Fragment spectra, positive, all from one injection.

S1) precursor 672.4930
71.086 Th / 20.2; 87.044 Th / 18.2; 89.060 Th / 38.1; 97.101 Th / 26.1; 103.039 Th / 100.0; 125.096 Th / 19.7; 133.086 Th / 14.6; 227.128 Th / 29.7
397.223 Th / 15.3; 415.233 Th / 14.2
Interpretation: Likely formula C33H66O12 ([M+NH4]+, ion C33H70NO12+). Confidence 0.94. It comes off at 14.4 min.
Structure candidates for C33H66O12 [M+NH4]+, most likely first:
- 45% CCCCCCCCCCCCCOCCOCCOCCOCCOCCOCCOCCOCCOCCOCC(=O)O
- 55% something else
Peaks:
- 227.128 C12H19O4+
- 133.086 C6H13O3+
- 125.096 C8H13O+
- 103.039 C4H7O3+
- 97.101 C7H13+
- 89.060 C4H9O2+
- 87.044 C4H7O2+
- 71.086 C5H11+

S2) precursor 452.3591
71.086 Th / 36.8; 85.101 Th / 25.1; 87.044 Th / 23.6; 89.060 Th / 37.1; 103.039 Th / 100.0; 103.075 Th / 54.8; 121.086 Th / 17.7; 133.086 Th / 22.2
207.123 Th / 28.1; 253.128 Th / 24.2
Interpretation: Likely formula C23H46O7 ([M+NH4]+, ion C23H50NO7+). Confidence 0.96. It comes off at 14.5 min.
Structure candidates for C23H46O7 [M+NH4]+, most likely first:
- 30% CCCCCCCCCCCCCOCCOCCOCCOCCOCC(=O)O
- 18% CCCCCCCCCCCCCOC(=O)COCCOCCOCCOCCO
- 52% something else
Peaks:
- 253.128 C10H21O7+
- 207.123 C9H19O5+
- 133.086 C6H13O3+
- 121.086 C5H13O3+
- 103.075 C5H11O2+
- 103.039 C4H7O3+
- 89.060 C4H9O2+
- 87.044 C4H7O2+
- 85.101 C6H13+
- 71.086 C5H11+

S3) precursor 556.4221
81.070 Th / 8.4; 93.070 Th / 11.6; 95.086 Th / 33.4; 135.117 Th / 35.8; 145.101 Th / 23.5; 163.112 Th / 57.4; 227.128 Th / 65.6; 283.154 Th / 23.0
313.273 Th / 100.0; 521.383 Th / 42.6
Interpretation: Likely formula C31H54O7 ([M+NH4]+, ion C31H58NO7+). Confidence 0.98. It comes off at 14.6 min.
Peaks:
- 521.383 C31H53O6+ loss of H2O + NH3
- 313.273 C19H37O3+
- 283.154 C15H23O5+
- 227.128 C12H19O4+
- 163.112 C11H15O+
- 145.101 C11H13+
- 135.117 C10H15+
- 95.086 C7H11+
- 93.070 C7H9+
- 81.070 C6H9+

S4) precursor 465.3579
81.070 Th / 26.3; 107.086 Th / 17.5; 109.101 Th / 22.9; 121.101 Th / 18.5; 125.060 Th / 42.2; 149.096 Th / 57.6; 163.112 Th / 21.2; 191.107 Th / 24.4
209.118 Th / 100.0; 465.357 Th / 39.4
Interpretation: Formula only (level 4): ion C28H49O5+; adduct uncertain. It comes off at 14.7 min.
Peaks:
- 465.357 precursor
- 209.118 C12H17O3+
- 191.107 C12H15O2+
- 163.112 C11H15O+
- 149.096 C10H13O+
- 125.060 C7H9O2+
- 121.101 C9H13+
- 109.101 C8H13+
- 107.086 C8H11+
- 81.070 C6H9+

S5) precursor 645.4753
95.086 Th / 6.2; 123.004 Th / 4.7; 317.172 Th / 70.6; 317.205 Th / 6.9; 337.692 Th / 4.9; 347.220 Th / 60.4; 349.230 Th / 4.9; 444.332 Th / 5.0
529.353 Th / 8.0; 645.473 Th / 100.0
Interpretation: Not annotated. It comes off at 14.9 min.

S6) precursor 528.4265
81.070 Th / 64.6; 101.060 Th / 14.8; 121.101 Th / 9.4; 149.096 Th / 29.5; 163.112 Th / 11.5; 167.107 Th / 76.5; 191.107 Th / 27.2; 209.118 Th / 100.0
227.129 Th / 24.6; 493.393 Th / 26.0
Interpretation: Likely formula C30H54O6 ([M+NH4]+, ion C30H58NO6+). Confidence 0.93. It comes off at 15.2 min.
Peaks:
- 227.129 C12H19O4+
- 209.118 C12H17O3+
- 191.107 C12H15O2+
- 167.107 C10H15O2+
- 163.112 C11H15O+
- 149.096 C10H13O+
- 121.101 C9H13+
- 101.060 C5H9O2+
- 81.070 C6H9+

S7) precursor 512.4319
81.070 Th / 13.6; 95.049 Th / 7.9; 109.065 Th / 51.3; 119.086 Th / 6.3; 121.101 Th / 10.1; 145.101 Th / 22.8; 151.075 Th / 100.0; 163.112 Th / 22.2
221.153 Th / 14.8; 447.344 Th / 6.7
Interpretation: The ion is best explained as C30H58NO5+. It comes off at 15.3 min.
Peaks:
- 221.153 C14H21O2+
- 163.112 C11H15O+
- 151.075 C9H11O2+
- 145.101 C11H13+
- 121.101 C9H13+
- 119.086 C9H11+
- 109.065 C7H9O+
- 95.049 C6H7O+
- 81.070 C6H9+

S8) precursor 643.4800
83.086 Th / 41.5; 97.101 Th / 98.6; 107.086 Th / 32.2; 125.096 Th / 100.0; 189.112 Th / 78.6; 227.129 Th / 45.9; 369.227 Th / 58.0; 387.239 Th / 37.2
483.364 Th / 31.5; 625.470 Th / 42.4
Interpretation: Likely formula C36H66O9 ([M+H]+, ion C36H67O9+). Confidence 0.98. It comes off at 15.3 min.
Peaks:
- 625.470 C36H65O8+ loss of H2O
- 387.239 C20H35O7+
- 369.227 C20H33O6+
- 227.129 C12H19O4+
- 189.112 C9H17O4+
- 125.096 C8H13O+
- 107.086 C8H11+
- 97.101 C7H13+
- 83.086 C6H11+

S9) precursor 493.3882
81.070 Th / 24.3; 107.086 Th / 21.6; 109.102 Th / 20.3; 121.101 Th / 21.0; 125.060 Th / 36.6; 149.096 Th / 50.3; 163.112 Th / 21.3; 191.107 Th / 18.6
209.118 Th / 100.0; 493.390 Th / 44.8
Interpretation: The ion is best explained as C30H53O5+. It comes off at 15.3 min.
Peaks:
- 493.390 precursor
- 209.118 C12H17O3+
- 191.107 C12H15O2+
- 163.112 C11H15O+
- 149.096 C10H13O+
- 125.060 C7H9O2+
- 121.101 C9H13+
- 109.102 C8H13+
- 107.086 C8H11+
- 81.070 C6H9+

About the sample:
Source: Solanum lycopersicum
Instrument: Q Exactive
Preparation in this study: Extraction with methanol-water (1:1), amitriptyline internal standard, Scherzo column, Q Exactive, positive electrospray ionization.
Extract: methanol-water (1:1)
Method: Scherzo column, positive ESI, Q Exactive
Material: Placenta
Dataset: Tomato Endophyte Positive Mode
Accession: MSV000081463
